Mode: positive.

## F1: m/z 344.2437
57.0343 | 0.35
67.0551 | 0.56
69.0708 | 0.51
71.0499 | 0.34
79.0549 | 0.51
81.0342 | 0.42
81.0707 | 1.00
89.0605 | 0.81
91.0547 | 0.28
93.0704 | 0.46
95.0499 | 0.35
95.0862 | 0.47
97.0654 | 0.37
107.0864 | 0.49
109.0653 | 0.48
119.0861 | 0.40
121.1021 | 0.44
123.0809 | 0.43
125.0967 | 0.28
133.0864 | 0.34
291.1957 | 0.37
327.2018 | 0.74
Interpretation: Ion C18H34NO5+, likely [M+NH4]+ of C18H30O5; structure open. It comes off at 17.9 min.
Peak formulas, by exact mass: 125.0967: C8H13O+; 123.0809: C8H11O+; 121.1021: C9H13+; 119.0861: C9H11+; 109.0653: C7H9O+; 107.0864: C8H11+; 97.0654: C6H9O+; 95.0862: C7H11+; 95.0499: C6H7O+; 93.0704: C7H9+; 91.0547: C7H7+; 81.0707: C6H9+; 81.0342: C5H5O+; 79.0549: C6H7+; 71.0499: C4H7O+; 69.0708: C5H9+; 67.0551: C5H7+; 57.0343: C3H5O+

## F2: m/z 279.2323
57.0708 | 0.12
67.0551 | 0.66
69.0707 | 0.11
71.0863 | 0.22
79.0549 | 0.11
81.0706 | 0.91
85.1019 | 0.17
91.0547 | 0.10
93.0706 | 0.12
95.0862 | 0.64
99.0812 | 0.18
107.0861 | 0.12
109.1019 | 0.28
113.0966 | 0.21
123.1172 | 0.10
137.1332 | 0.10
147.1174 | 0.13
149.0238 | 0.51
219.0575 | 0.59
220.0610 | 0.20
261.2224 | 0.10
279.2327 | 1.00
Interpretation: Composition C18H31O2+; not identified further. It comes off at 17.9 min.
Peak formulas, by exact mass: 279.2327: C18H31O2+ (precursor); 261.2224: C18H29O+ (H2O lost); 147.1174: C11H15+; 137.1332: C10H17+; 123.1172: C9H15+; 113.0966: C7H13O+; 109.1019: C8H13+; 107.0861: C8H11+; 99.0812: C6H11O+; 95.0862: C7H11+; 93.0706: C7H9+; 91.0547: C7H7+; 85.1019: C6H13+; 81.0706: C6H9+; 79.0549: C6H7+; 71.0863: C5H11+; 69.0707: C5H9+; 67.0551: C5H7+; 57.0708: C4H9+

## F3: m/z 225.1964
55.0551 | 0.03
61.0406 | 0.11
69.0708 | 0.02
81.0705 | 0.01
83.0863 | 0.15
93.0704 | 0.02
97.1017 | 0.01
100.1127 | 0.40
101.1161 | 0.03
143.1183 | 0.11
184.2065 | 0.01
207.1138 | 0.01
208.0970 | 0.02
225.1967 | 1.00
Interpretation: [M+H]+ of C13H24N2O: Dicyclohexylurea, O=C(NC1CCCCC1)NC1CCCCC1. It comes off at 18.0 min.
Candidates for C13H24N2O [M+H]+, with the chance of each: Dicyclohexylurea, O=C(NC1CCCCC1)NC1CCCCC1: 0.98; none of these: 0.02
Peak formulas, by exact mass: 225.1967: C13H25N2O+ (precursor); 143.1183: C7H15N2O+ (*NC(=O)NC1CCCCC1); 100.1127: C6H14N+ (*NC1CCCCC1); 83.0863: C6H11+ (*C1CCCCC1); 69.0708: C5H9+; 55.0551: C4H7+

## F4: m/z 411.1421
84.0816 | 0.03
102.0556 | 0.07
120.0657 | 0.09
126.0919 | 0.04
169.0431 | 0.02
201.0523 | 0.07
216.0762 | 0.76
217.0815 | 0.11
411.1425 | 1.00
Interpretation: Ion C21H24NaO7+, likely [M+Na]+ of C21H24O7; structure open. It comes off at 18.0 min.
Candidates for C21H24O7 [M+Na]+, with the chance of each: C=CCc1cc(OC)c(OC(C)C(O)c2cc(O)c3c(c2)OCO3)c(OC)c1 (in silico): 0.06; C=CCc1cc(OC)c(OC(CO)C(=O)c2ccc(O)c(OC)c2)c(OC)c1 (in silico): 0.03; C=CCc1cc(OC)c(OC(C)C(O)c2cc3c(cc2O)OCO3)c(OC)c1 (in silico): 0.03; none of these: 0.88
Peak formulas, by exact mass: 411.1425: C21H24NaO7+ (precursor); 216.0762: C11H13NaO3+•; 201.0523: C10H10NaO3+

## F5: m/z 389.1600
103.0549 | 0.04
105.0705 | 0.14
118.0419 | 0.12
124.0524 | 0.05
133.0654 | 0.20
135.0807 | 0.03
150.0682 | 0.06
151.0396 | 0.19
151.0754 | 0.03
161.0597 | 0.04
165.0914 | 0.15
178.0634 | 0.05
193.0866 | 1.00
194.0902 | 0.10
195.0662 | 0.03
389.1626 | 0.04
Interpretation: Composition C21H25O7+; not identified further. It comes off at 18.0 min.
Peak formulas, by exact mass: 389.1626: C21H25O7+ (precursor); 193.0866: C11H13O3+; 165.0914: C10H13O2+; 161.0597: C10H9O2+; 151.0396: C8H7O3+; 133.0654: C9H9O+; 118.0419: C8H6O+•; 105.0705: C8H9+; 103.0549: C8H7+

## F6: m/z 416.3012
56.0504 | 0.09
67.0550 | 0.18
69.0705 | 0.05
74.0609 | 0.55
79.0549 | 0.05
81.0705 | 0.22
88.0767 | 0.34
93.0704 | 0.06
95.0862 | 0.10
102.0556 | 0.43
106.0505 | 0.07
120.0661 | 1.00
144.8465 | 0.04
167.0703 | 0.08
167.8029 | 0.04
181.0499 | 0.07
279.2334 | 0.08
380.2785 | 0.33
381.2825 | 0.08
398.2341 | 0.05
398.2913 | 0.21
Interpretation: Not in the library, but it fragments like 3-hydroxyhexadecanoyl homoserine (CCCCCCCCCCCCCC(O)CC(=O)NC(CCO)C(=O)O) offset by +42.0106 = +C2H2O. Formula C22H41NO6, [M+H]+. The scaffold is a hypothesis. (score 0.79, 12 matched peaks). It comes off at 18.0 min.
Peak formulas, by exact mass: 398.2913: C22H40NO5+ (H2O lost); 279.2334: C18H31O2+; 120.0661: C4H10NO3+; 102.0556: C4H8NO2+; 95.0862: C7H11+; 93.0704: C7H9+; 81.0705: C6H9+; 79.0549: C6H7+; 74.0609: C3H8NO+; 69.0705: C5H9+; 67.0550: C5H7+; 56.0504: C3H6N+

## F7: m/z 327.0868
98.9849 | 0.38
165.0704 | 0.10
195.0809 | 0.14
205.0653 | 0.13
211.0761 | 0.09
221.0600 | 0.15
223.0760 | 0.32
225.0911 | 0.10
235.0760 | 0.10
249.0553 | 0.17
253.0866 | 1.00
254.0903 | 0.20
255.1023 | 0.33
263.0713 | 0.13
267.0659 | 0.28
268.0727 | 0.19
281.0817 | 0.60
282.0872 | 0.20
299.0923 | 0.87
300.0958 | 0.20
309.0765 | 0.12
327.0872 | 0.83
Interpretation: Composition C18H15O6+; not identified further. It comes off at 18.1 min.
Peak formulas, by exact mass: 327.0872: C18H15O6+ (precursor); 309.0765: C18H13O5+ (H2O lost); 299.0923: C17H15O5+ (CO lost); 281.0817: C17H13O4+ (CH2O2 lost); 267.0659: C16H11O4+ (C2H4O2 lost); 263.0713: C17H11O3+ (CH2O2 + H2O lost); 255.1023: C16H15O3+ (C2O3 lost); 253.0866: C16H13O3+ (C2H2O3 lost); 249.0553: C16H9O3+ (C2H6O3 lost); 235.0760: C16H11O2+ (C2H4O4 lost); 223.0760: C15H11O2+; 221.0600: C15H9O2+; 211.0761: C14H11O2+; 205.0653: C15H9O+; 195.0809: C14H11O+; 165.0704: C13H9+

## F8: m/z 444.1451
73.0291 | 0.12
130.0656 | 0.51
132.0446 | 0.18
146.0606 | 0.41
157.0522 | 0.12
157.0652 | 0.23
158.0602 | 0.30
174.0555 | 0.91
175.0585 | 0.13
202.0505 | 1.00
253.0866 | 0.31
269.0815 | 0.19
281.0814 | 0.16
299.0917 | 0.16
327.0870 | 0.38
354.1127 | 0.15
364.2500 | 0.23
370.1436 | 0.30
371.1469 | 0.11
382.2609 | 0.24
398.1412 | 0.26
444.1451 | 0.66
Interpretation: Ion C26H22NO6+, likely [M+H]+ of C26H21NO6; structure open. It comes off at 18.1 min.
Peak formulas, by exact mass: 444.1451: C26H22NO6+ (precursor); 398.1412: C25H20NO4+ (CH2O2 lost); 354.1127: C20H18O6+•; 281.0814: C17H13O4+; 269.0815: C16H13O4+; 253.0866: C16H13O3+; 202.0505: C11H8NO3+; 174.0555: C10H8NO2+; 158.0602: C10H8NO+; 157.0652: C11H9O+; 157.0522: C10H7NO+•; 146.0606: C9H8NO+; 132.0446: C8H6NO+; 130.0656: C9H8N+; 73.0291: C3H5O2+

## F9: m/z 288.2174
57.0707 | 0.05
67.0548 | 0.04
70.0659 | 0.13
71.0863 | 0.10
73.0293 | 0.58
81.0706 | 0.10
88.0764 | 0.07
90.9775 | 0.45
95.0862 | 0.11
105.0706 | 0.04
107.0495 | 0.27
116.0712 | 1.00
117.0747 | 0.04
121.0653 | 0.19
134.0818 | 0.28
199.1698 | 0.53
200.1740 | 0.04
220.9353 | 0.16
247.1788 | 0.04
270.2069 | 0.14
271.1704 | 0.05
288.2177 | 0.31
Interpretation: Composition C15H30NO4+; not identified further. It comes off at 18.1 min.
Peak formulas, by exact mass: 288.2177: C15H30NO4+ (precursor); 270.2069: C15H28NO3+ (H2O lost); 199.1698: C12H23O2+ (C3H7NO2 lost); 134.0818: C5H12NO3+; 121.0653: C8H9O+; 116.0712: C5H10NO2+; 107.0495: C7H7O+; 95.0862: C7H11+; 88.0764: C4H10NO+; 81.0706: C6H9+; 73.0293: C3H5O2+; 71.0863: C5H11+; 70.0659: C4H8N+; 57.0707: C4H9+

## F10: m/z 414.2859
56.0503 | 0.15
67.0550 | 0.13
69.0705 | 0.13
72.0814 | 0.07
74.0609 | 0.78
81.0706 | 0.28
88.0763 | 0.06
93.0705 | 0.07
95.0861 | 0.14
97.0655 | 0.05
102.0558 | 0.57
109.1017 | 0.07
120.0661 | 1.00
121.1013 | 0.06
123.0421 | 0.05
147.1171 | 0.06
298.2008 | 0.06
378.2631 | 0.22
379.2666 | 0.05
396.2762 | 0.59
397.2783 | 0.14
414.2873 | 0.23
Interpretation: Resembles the [M+H]+ spectrum of FA 16:1 amide of homoserine (m/z 356.2795); the precursor differs by +C2H2O2. Ion C22H40NO6+, neutral C22H39NO6. Treat the relationship as a lead only. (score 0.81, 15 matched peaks). It comes off at 18.2 min.
Peak formulas, by exact mass: 414.2873: C22H40NO6+ (precursor); 396.2762: C22H38NO5+ (H2O lost); 121.1013: C9H13+; 120.0661: C4H10NO3+; 109.1017: C8H13+; 102.0558: C4H8NO2+; 97.0655: C6H9O+; 95.0861: C7H11+; 93.0705: C7H9+; 81.0706: C6H9+; 74.0609: C3H8NO+; 69.0705: C5H9+; 67.0550: C5H7+; 56.0503: C3H6N+

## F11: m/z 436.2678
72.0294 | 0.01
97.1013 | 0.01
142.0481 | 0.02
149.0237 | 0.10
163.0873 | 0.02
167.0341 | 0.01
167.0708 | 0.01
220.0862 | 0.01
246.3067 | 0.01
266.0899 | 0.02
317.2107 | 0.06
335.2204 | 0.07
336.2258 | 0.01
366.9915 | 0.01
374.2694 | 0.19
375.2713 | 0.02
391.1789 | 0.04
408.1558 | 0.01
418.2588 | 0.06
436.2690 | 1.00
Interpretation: Ion C22H39NNaO6+, likely [M+Na]+ of C22H39NO6; structure open. It comes off at 18.2 min.
Peak formulas, by exact mass: 436.2690: C22H39NNaO6+ (precursor); 418.2588: C22H37NNaO5+ (H2O lost); 374.2694: C21H37NNaO3+ (CH2O3 lost); 335.2204: C18H32NaO4+; 317.2107: C18H30NaO3+; 167.0708: C9H11O3+; 167.0341: C8H7O4+; 149.0237: C8H5O3+; 142.0481: C4H9NNaO3+; 97.1013: C7H13+

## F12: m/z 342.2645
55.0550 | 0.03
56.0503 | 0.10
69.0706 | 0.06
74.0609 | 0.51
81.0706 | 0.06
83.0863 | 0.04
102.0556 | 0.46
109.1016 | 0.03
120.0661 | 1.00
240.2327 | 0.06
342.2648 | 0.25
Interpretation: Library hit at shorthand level: FA 15:1 amide of threonine | C19H35NO4 | [M+H]+. It comes off at 18.2 min.
Peak formulas, by exact mass: 342.2648: C19H36NO4+ (precursor); 120.0661: C4H10NO3+; 109.1016: C8H13+; 102.0556: C4H8NO2+; 83.0863: C6H11+; 81.0706: C6H9+; 74.0609: C3H8NO+; 69.0706: C5H9+; 56.0503: C3H6N+; 55.0550: C4H7+

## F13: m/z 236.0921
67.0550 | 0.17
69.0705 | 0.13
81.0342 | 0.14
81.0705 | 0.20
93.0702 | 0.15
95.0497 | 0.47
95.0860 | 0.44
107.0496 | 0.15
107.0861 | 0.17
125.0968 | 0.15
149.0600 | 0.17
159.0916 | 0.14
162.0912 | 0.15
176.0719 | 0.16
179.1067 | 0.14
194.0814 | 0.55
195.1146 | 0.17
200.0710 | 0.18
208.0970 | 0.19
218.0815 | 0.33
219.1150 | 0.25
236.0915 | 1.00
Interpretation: Composition C12H14NO4+; not identified further. It comes off at 18.3 min.
Peak formulas, by exact mass: 236.0915: C12H14NO4+ (precursor); 218.0815: C12H12NO3+ (H2O lost); 208.0970: C11H14NO3+ (CO lost); 200.0710: C12H10NO2+ (2 H2O lost); 194.0814: C10H12NO3+ (C2H2O lost); 176.0719: C10H10NO2+ (C2H4O2 lost); 162.0912: C10H12NO+ (C2H2O3 lost); 149.0600: C9H9O2+ (C3H5NO2 lost); 107.0861: C8H11+; 107.0496: C7H7O+; 95.0860: C7H11+; 95.0497: C6H7O+; 93.0702: C7H9+; 81.0705: C6H9+; 81.0342: C5H5O+; 69.0705: C5H9+; 67.0550: C5H7+

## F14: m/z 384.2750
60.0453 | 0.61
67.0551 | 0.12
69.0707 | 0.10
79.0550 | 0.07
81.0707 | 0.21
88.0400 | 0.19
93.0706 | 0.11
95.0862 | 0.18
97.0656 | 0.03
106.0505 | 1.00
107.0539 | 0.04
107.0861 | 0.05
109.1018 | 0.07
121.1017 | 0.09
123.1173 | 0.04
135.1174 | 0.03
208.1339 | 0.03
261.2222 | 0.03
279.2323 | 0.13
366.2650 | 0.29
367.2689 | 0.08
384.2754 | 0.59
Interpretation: Ion C21H38NO5+, likely [M+H]+ of C21H37NO5; structure open. Likely class: Carboxylic acids and derivatives. It comes off at 18.3 min.
Peak formulas, by exact mass: 384.2754: C21H38NO5+ (precursor); 366.2650: C21H36NO4+ (H2O lost); 279.2323: C18H31O2+; 123.1173: C9H15+; 121.1017: C9H13+; 109.1018: C8H13+; 107.0861: C8H11+; 106.0505: C3H8NO3+; 95.0862: C7H11+; 93.0706: C7H9+; 88.0400: C3H6NO2+; 81.0707: C6H9+; 79.0550: C6H7+; 69.0707: C5H9+; 67.0551: C5H7+; 60.0453: C2H6NO+

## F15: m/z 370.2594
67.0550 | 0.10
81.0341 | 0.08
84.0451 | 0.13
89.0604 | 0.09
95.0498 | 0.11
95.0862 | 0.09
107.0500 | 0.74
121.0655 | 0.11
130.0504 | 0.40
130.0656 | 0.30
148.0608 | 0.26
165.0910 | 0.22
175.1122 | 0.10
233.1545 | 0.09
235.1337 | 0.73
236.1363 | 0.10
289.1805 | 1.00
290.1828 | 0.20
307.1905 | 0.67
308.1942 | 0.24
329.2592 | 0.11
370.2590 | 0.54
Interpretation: Composition C20H36NO5+; not identified further. It comes off at 18.3 min.
Candidates for C20H32O5 [M+NH4]+, with the chance of each: Prostaglandin E2, CCCCCC(O)C=CC1C(O)CC(=O)C1CC=CCCCC(=O)O: 0.30; PGI2, CCCCCC(O)C=CC1C(O)CC2OC(=CCCCC(=O)O)CC21: 0.18; none of these: 0.52
Peak formulas, by exact mass: 370.2590: C20H36NO5+ (precursor); 289.1805: C18H25O3+ (C2H11NO2 lost); 175.1122: C12H15O+; 165.0910: C10H13O2+; 148.0608: C5H10NO4+; 130.0656: C9H8N+; 130.0504: C5H8NO3+; 121.0655: C8H9O+; 107.0500: C7H7O+; 95.0862: C7H11+; 95.0498: C6H7O+; 84.0451: C4H6NO+; 81.0341: C5H5O+; 67.0550: C5H7+

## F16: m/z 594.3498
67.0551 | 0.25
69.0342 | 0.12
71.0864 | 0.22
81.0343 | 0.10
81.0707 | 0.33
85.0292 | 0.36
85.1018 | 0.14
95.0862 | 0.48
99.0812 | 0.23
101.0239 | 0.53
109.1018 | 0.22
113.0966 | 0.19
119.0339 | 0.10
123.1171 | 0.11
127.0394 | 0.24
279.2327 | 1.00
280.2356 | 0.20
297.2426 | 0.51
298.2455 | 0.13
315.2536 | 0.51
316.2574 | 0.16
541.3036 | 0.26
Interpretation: Ion C28H52NO12+, likely [M+NH4]+ of C28H48O12; structure open. It comes off at 18.4 min.
Peak formulas, by exact mass: 541.3036: C28H45O10+ (2 H2O + NH3 lost); 279.2327: C18H31O2+; 127.0394: C6H7O3+; 123.1171: C9H15+; 119.0339: C4H7O4+; 113.0966: C7H13O+; 109.1018: C8H13+; 101.0239: C4H5O3+; 99.0812: C6H11O+; 95.0862: C7H11+; 85.1018: C6H13+; 85.0292: C4H5O2+; 81.0707: C6H9+; 81.0343: C5H5O+; 71.0864: C5H11+; 69.0342: C4H5O+; 67.0551: C5H7+

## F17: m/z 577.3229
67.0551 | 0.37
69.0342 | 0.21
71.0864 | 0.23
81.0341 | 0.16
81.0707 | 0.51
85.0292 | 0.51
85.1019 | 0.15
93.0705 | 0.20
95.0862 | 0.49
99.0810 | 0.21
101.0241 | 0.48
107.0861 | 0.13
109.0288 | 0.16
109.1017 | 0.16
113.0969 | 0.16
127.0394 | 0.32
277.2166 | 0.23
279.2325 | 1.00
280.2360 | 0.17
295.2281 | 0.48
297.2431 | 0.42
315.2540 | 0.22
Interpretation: Composition C28H49O12+; not identified further. It comes off at 18.4 min.
Peak formulas, by exact mass: 315.2540: C18H35O4+; 297.2431: C18H33O3+; 295.2281: C18H31O3+; 279.2325: C18H31O2+; 127.0394: C6H7O3+; 113.0969: C7H13O+; 109.1017: C8H13+; 109.0288: C6H5O2+; 107.0861: C8H11+; 101.0241: C4H5O3+; 99.0810: C6H11O+; 95.0862: C7H11+; 93.0705: C7H9+; 85.1019: C6H13+; 85.0292: C4H5O2+; 81.0707: C6H9+; 81.0341: C5H5O+; 71.0864: C5H11+; 69.0342: C4H5O+; 67.0551: C5H7+

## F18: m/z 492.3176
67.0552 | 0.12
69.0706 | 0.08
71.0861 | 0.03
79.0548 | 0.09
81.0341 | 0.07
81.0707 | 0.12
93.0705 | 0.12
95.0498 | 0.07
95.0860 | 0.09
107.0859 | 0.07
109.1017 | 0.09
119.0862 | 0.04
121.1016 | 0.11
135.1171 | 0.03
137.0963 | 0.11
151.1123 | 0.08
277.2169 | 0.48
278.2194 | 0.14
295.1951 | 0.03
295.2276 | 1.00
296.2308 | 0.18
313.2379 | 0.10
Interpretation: Ion C24H46NO9+, likely [M+NH4]+ of C24H42O9; structure open. It comes off at 18.5 min.
Peak formulas, by exact mass: 295.2276: C18H31O3+; 151.1123: C10H15O+; 137.0963: C9H13O+; 121.1016: C9H13+; 109.1017: C8H13+; 107.0859: C8H11+; 95.0860: C7H11+; 95.0498: C6H7O+; 93.0705: C7H9+; 81.0707: C6H9+; 81.0341: C5H5O+; 79.0548: C6H7+; 69.0706: C5H9+; 67.0552: C5H7+

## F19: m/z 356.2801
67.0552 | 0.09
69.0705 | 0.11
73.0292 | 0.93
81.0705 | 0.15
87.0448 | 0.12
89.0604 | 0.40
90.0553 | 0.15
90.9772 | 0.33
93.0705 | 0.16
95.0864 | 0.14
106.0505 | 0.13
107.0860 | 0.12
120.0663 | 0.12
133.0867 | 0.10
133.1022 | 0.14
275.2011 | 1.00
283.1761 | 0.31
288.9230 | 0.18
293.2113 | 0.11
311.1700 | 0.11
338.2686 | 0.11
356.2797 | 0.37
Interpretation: Composition C20H38NO4+; not identified further. It comes off at 18.5 min.
Peak formulas, by exact mass: 356.2797: C20H38NO4+ (precursor); 275.2011: C18H27O2+ (C2H11NO2 lost); 133.1022: C10H13+; 120.0663: C4H10NO3+; 107.0860: C8H11+; 106.0505: C3H8NO3+; 95.0864: C7H11+; 93.0705: C7H9+; 90.0553: C3H8NO2+; 87.0448: C4H7O2+; 81.0705: C6H9+; 73.0292: C3H5O2+; 69.0705: C5H9+; 67.0552: C5H7+

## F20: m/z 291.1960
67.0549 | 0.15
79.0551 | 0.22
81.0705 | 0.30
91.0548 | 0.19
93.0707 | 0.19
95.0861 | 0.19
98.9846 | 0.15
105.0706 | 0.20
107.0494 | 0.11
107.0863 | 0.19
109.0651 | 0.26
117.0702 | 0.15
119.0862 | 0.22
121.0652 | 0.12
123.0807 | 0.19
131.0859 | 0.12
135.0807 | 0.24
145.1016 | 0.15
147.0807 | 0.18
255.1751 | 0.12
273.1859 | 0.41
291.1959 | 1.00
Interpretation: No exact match. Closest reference: FA 18:2;O3 ([M+H-2H2O]+ 293.2111), shifted by -2.0157 (-H2). That gives C18H27O3+. The link is tentative. It comes off at 18.5 min.
Peak formulas, by exact mass: 291.1959: C18H27O3+ (precursor); 273.1859: C18H25O2+ (H2O lost); 255.1751: C18H23O+ (2 H2O lost); 147.0807: C10H11O+; 145.1016: C11H13+; 135.0807: C9H11O+; 131.0859: C10H11+; 123.0807: C8H11O+; 121.0652: C8H9O+; 119.0862: C9H11+; 117.0702: C9H9+; 109.0651: C7H9O+; 107.0863: C8H11+; 107.0494: C7H7O+; 105.0706: C8H9+; 95.0861: C7H11+; 93.0707: C7H9+; 91.0548: C7H7+; 81.0705: C6H9+; 79.0551: C6H7+; 67.0549: C5H7+

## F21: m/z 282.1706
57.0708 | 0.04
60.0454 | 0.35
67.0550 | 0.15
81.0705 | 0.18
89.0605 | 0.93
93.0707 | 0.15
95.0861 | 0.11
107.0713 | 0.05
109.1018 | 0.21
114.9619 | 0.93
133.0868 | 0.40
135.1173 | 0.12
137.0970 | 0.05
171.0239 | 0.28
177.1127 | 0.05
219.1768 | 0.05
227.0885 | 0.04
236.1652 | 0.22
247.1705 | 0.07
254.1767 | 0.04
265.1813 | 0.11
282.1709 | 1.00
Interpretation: Composition C15H24NO4+; not identified further. It comes off at 18.6 min.
Peak formulas, by exact mass: 282.1709: C15H24NO4+ (precursor); 254.1767: C14H24NO3+ (CO lost); 236.1652: C14H22NO2+ (CH2O2 lost); 137.0970: C9H13O+; 135.1173: C10H15+; 109.1018: C8H13+; 107.0713: C4H11O3+; 95.0861: C7H11+; 93.0707: C7H9+; 81.0705: C6H9+; 67.0550: C5H7+; 60.0454: C2H6NO+; 57.0708: C4H9+

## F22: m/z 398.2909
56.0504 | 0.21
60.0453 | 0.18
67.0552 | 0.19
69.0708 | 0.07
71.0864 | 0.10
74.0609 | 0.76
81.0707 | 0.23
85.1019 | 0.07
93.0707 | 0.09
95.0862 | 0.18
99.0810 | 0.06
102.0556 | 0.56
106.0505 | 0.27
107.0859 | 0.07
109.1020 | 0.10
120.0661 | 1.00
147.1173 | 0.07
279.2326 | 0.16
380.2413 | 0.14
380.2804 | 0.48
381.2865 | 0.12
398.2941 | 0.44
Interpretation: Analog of FA 14:1 amide of threonine; mass difference +70.0419, +C4H6O. Ion C22H40NO5+, neutral C22H39NO5. The formula is firmer than the structure. It comes off at 18.6 min.
Peak formulas, by exact mass: 398.2941: C22H40NO5+ (precursor); 380.2804: C22H38NO4+ (H2O lost); 279.2326: C18H31O2+; 120.0661: C4H10NO3+; 109.1020: C8H13+; 107.0859: C8H11+; 106.0505: C3H8NO3+; 102.0556: C4H8NO2+; 95.0862: C7H11+; 93.0707: C7H9+; 81.0707: C6H9+; 74.0609: C3H8NO+; 69.0708: C5H9+; 67.0552: C5H7+; 60.0453: C2H6NO+; 56.0504: C3H6N+

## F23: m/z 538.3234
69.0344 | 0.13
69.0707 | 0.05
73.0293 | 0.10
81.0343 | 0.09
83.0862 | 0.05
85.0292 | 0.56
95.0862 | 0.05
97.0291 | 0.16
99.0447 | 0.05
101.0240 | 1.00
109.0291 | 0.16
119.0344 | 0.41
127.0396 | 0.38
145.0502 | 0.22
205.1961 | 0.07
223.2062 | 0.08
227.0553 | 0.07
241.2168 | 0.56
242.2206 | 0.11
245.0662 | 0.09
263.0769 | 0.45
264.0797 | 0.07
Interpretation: Ion C25H48NO11+, likely [M+NH4]+ of C25H44O11; structure open. It comes off at 18.6 min.
Peak formulas, by exact mass: 263.0769: C10H15O8+; 245.0662: C10H13O7+; 241.2168: C15H29O2+; 227.0553: C10H11O6+; 223.2062: C15H27O+; 205.1961: C15H25+; 145.0502: C6H9O4+; 127.0396: C6H7O3+; 119.0344: C4H7O4+; 109.0291: C6H5O2+; 101.0240: C4H5O3+; 99.0447: C5H7O2+; 97.0291: C5H5O2+; 95.0862: C7H11+; 85.0292: C4H5O2+; 83.0862: C6H11+; 81.0343: C5H5O+; 73.0293: C3H5O2+; 69.0707: C5H9+; 69.0344: C4H5O+

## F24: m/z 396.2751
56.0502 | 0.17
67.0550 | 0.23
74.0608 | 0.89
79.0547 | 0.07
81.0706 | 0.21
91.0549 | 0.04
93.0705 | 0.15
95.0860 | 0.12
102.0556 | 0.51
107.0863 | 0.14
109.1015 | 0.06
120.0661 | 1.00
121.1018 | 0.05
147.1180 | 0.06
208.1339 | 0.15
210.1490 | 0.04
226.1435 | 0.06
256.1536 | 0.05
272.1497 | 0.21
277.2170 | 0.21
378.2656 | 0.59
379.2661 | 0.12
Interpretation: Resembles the [M+H]+ spectrum of FA 18:3 amide of threonine (m/z 380.2795); the precursor differs by +O. Ion C22H38NO5+, neutral C22H37NO5. The scaffold is a hypothesis. It comes off at 18.8 min.
Peak formulas, by exact mass: 378.2656: C22H36NO4+ (H2O lost); 277.2170: C18H29O2+; 208.1339: C12H18NO2+; 147.1180: C11H15+; 121.1018: C9H13+; 120.0661: C4H10NO3+; 109.1015: C8H13+; 107.0863: C8H11+; 102.0556: C4H8NO2+; 95.0860: C7H11+; 93.0705: C7H9+; 91.0549: C7H7+; 81.0706: C6H9+; 79.0547: C6H7+; 74.0608: C3H8NO+; 67.0550: C5H7+; 56.0502: C3H6N+

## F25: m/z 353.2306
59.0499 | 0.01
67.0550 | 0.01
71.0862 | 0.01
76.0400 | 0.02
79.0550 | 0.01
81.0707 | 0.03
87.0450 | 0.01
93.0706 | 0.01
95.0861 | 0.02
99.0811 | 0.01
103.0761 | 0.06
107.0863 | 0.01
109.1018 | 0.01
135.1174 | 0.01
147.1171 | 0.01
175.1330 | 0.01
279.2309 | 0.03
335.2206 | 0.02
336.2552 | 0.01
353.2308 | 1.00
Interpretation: Ion C18H34NaO5+, likely [M+Na]+ of C18H34O5; structure open. Likely class: Fatty Acyls. It comes off at 18.9 min.
Peak formulas, by exact mass: 353.2308: C18H34NaO5+ (precursor); 335.2206: C18H32NaO4+ (H2O lost); 279.2309: C16H32NaO2+ (C2H2O3 lost); 175.1330: C9H19O3+; 147.1171: C11H15+; 135.1174: C10H15+; 109.1018: C8H13+; 107.0863: C8H11+; 103.0761: C5H11O2+; 99.0811: C6H11O+; 95.0861: C7H11+; 93.0706: C7H9+; 87.0450: C4H7O2+; 81.0707: C6H9+; 79.0550: C6H7+; 71.0862: C5H11+; 67.0550: C5H7+; 59.0499: C3H7O+

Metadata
Source: Cyrtopodium glutiniferum
Instrument: Q Exactive Plus
Preparation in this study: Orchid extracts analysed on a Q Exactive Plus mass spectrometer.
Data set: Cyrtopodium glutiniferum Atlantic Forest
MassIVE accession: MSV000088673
